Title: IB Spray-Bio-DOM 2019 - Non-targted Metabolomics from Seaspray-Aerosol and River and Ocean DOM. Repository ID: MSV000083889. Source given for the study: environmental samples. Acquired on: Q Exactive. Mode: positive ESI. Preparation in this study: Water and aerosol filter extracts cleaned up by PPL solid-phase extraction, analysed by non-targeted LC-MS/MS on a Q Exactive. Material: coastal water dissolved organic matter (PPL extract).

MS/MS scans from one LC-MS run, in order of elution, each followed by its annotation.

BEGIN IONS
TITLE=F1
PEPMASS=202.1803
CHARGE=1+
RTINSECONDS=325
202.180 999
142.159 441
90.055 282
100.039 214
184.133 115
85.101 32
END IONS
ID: Likely formula C11H23NO2 ([M+H]+, ion C11H24NO2+). Class: Carboxylic acids and derivatives. (p = 0.99).
Fragment ions: m/z 202.180 C11H24NO2+ (precursor) | m/z 142.159 C9H20N+ (C2H4O2 lost) | m/z 90.055 C3H8NO2+ | m/z 85.101 C6H13+
Ranked candidates for C11H23NO2 [M+H]+: 0.39 CCCCCC(CC)NC(C)C(=O)O | 0.05 3-(octylamino)propanoic acid, CCCCCCCCNCCC(=O)O | 0.56 none of these

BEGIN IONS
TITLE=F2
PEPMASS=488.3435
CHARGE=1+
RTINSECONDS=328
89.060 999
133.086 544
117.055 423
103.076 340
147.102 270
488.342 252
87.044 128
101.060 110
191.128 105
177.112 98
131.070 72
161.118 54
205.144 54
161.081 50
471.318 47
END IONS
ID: Likely formula C22H46O10 ([M+NH4]+, ion C22H50NO10+). Class: Organooxygen compounds. (p = 0.99).
Fragment ions: m/z 488.342 C22H50NO10+ (precursor) | m/z 471.318 C22H47O10+ (NH3 lost) | m/z 205.144 C10H21O4+ | m/z 191.128 C9H19O4+ | m/z 177.112 C8H17O4+ | m/z 161.118 C8H17O3+ | m/z 161.081 C7H13O4+ | m/z 147.102 C7H15O3+ | m/z 131.070 C6H11O3+ | m/z 117.055 C5H9O3+ | m/z 103.076 C5H11O2+ | m/z 101.060 C5H9O2+ | m/z 89.060 C4H9O2+ | m/z 87.044 C4H7O2+

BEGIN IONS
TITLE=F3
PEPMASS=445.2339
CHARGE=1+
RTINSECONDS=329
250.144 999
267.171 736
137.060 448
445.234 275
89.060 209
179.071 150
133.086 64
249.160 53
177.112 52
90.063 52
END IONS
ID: Likely formula C24H32N2O6 ([M+H]+, ion C24H33N2O6+). Class: Phenols. (p = 0.97).
Fragment ions: m/z 445.234 C24H33N2O6+ (precursor) | m/z 267.171 C14H23N2O3+ | m/z 250.144 C14H20NO3+ | m/z 249.160 C14H21N2O2+ | m/z 179.071 C10H11O3+ | m/z 137.060 C8H9O2+
Ranked candidates for C24H32N2O6 [M+H]+: 0.50 JBIR-94, COc1cc(CCC(=O)NCCCCNC(=O)CCc2ccc(O)c(OC)c2)ccc1O | 0.05 COc1ccc(CCC(=O)NCCCCNC(=O)CCc2ccc(OC)c(O)c2)cc1O (in silico) | 0.45 none of these

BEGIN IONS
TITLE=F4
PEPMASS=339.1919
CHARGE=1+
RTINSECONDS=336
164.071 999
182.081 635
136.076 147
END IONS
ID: Level 4: C17H26N2O5 | [M+H]+.
Fragment ions: m/z 182.081 C9H12NO3+ | m/z 164.071 C9H10NO2+ | m/z 136.076 C8H10NO+

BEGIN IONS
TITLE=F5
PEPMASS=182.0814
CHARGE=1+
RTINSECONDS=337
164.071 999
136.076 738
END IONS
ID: The ion is C9H12NO3+. (p = 1.00) Possibly an in-source product of F4.
Fragment ions: m/z 164.071 C9H10NO2+ (H2O lost) | m/z 136.076 C8H10NO+ (CH2O2 lost)

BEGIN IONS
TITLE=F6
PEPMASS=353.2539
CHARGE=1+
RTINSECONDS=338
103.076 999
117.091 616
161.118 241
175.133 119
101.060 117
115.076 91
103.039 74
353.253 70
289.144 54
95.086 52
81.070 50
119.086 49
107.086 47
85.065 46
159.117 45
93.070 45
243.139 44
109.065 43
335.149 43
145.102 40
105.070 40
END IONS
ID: Likely formula C17H36O7 ([M+H]+, ion C17H37O7+). (p = 0.98).
Fragment ions: m/z 353.253 C17H37O7+ (precursor) | m/z 175.133 C9H19O3+ | m/z 161.118 C8H17O3+ | m/z 159.117 C12H15+ | m/z 145.102 C11H13+ | m/z 119.086 C9H11+ | m/z 117.091 C6H13O2+ | m/z 115.076 C6H11O2+ | m/z 109.065 C7H9O+ | m/z 107.086 C8H11+ | m/z 105.070 C8H9+ | m/z 103.076 C5H11O2+ | m/z 103.039 C4H7O3+ | m/z 101.060 C5H9O2+ | m/z 95.086 C7H11+ | m/z 93.070 C7H9+ | m/z 85.065 C5H9O+ | m/z 81.070 C6H9+

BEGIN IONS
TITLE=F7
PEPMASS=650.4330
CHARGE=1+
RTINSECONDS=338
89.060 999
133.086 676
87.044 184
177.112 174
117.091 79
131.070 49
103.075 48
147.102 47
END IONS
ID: Likely formula C29H60O14 ([M+NH4]+, ion C29H64NO14+). Class: Organooxygen compounds. (p = 0.92).
Fragment ions: m/z 177.112 C8H17O4+ | m/z 147.102 C7H15O3+ | m/z 131.070 C6H11O3+ | m/z 117.091 C6H13O2+ | m/z 103.075 C5H11O2+ | m/z 89.060 C4H9O2+ | m/z 87.044 C4H7O2+

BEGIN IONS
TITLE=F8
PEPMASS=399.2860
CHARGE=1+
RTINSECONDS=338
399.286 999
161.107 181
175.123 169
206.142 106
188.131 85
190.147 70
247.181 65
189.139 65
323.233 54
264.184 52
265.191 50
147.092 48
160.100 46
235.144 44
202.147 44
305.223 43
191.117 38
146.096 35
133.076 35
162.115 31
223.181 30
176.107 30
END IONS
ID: Formula C21H38N2O5 ([M+H]+), rings plus double bonds: 4. No structure assigned.
Fragment ions: m/z 399.286 C21H39N2O5+ (precursor) | m/z 323.233 C18H31N2O3+ (C3H8O2 lost) | m/z 305.223 C18H29N2O2+ (C3H10O3 lost) | m/z 265.191 C15H25N2O2+ | m/z 264.184 C15H24N2O2+• | m/z 223.181 C13H23N2O+ | m/z 206.142 C12H18N2O+• | m/z 202.147 C13H18N2+• | m/z 191.117 C11H15N2O+ | m/z 190.147 C12H18N2+• | m/z 189.139 C12H17N2+ | m/z 188.131 C12H16N2+• | m/z 176.107 C11H14NO+ | m/z 175.123 C11H15N2+ | m/z 162.115 C10H14N2+• | m/z 161.107 C10H13N2+ | m/z 160.100 C10H12N2+• | m/z 147.092 C9H11N2+ | m/z 146.096 C10H12N+

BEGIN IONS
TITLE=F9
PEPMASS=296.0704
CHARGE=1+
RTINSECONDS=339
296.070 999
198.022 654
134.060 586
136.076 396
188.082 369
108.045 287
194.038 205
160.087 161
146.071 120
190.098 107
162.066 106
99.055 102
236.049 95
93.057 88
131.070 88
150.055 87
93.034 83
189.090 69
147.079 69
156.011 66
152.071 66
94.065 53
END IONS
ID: Neutral formula C12H13N3O4S ([M+H]+); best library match Acetyl-sulfamethoxazole, SMILES CC(=O)Nc1ccc(S(=O)(=O)Nc2cc(C)on2)cc1. Belongs to Benzenoids / Benzene and substituted derivatives.
Fragment ions: m/z 296.070 C12H14N3O4S+ (precursor) | m/z 236.049 C10H10N3O2S+ (C2H4O2 lost) | m/z 198.022 C8H8NO3S+ (*S(=O)(=O)c1ccc(NC(C)=O)cc1) | m/z 194.038 C8H8N3OS+ | m/z 190.098 C10H12N3O+ | m/z 189.090 C10H11N3O+• | m/z 188.082 C10H10N3O+ | m/z 162.066 C8H8N3O+ | m/z 160.087 C9H10N3+ | m/z 156.011 C6H6NO2S+ | m/z 152.071 C8H10NO2+ | m/z 150.055 C8H8NO2+ | m/z 147.079 C8H9N3+• | m/z 146.071 C8H8N3+ | m/z 136.076 C8H10NO+ (*c1ccc(NC(C)=O)cc1) | m/z 134.060 C8H8NO+ (*c1ccc(NC(C)=O)cc1) | m/z 108.045 C6H6NO+ | m/z 99.055 C4H7N2O+ (*Nc1cc(C)on1) | m/z 94.065 C6H8N+ | m/z 93.057 C6H7N+• | m/z 93.034 C6H5O+

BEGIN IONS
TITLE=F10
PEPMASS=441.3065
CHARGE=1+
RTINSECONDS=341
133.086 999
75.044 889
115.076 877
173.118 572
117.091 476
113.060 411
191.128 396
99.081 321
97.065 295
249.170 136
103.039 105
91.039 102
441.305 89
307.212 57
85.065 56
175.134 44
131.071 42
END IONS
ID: Likely formula C21H44O9 ([M+H]+, ion C21H45O9+). Class: Organooxygen compounds. (p = 0.98).
Fragment ions: m/z 441.305 C21H45O9+ (precursor) | m/z 307.212 C15H31O6+ | m/z 249.170 C12H25O5+ | m/z 191.128 C9H19O4+ | m/z 175.134 C9H19O3+ | m/z 173.118 C9H17O3+ | m/z 131.071 C6H11O3+ | m/z 117.091 C6H13O2+ | m/z 115.076 C6H11O2+ | m/z 113.060 C6H9O2+ | m/z 103.039 C4H7O3+ | m/z 99.081 C6H11O+ | m/z 97.065 C6H9O+ | m/z 91.039 C3H7O3+ | m/z 85.065 C5H9O+ | m/z 75.044 C3H7O2+

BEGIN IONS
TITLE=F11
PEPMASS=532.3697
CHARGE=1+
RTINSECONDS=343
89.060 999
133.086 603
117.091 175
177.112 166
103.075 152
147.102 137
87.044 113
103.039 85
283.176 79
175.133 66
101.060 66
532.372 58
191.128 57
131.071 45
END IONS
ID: Likely formula C24H50O11 ([M+NH4]+, ion C24H54NO11+). Class: Organooxygen compounds. (p = 0.96).
Fragment ions: m/z 532.372 C24H54NO11+ (precursor) | m/z 283.176 C12H27O7+ | m/z 191.128 C9H19O4+ | m/z 177.112 C8H17O4+ | m/z 175.133 C9H19O3+ | m/z 147.102 C7H15O3+ | m/z 131.071 C6H11O3+ | m/z 117.091 C6H13O2+ | m/z 103.075 C5H11O2+ | m/z 103.039 C4H7O3+ | m/z 101.060 C5H9O2+ | m/z 89.060 C4H9O2+ | m/z 87.044 C4H7O2+
Ranked candidates for C24H50O11 [M+NH4]+: 0.11 COCCOCCOCCOCCOCCOCCOCCOCCOCCOCCOC(C)C | 0.89 none of these

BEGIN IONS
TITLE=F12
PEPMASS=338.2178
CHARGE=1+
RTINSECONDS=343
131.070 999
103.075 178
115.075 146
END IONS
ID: Likely formula C15H28O7 ([M+NH4]+, ion C15H32NO7+). (p = 0.93).
Fragment ions: m/z 131.070 C6H11O3+ | m/z 115.075 C6H11O2+ | m/z 103.075 C5H11O2+
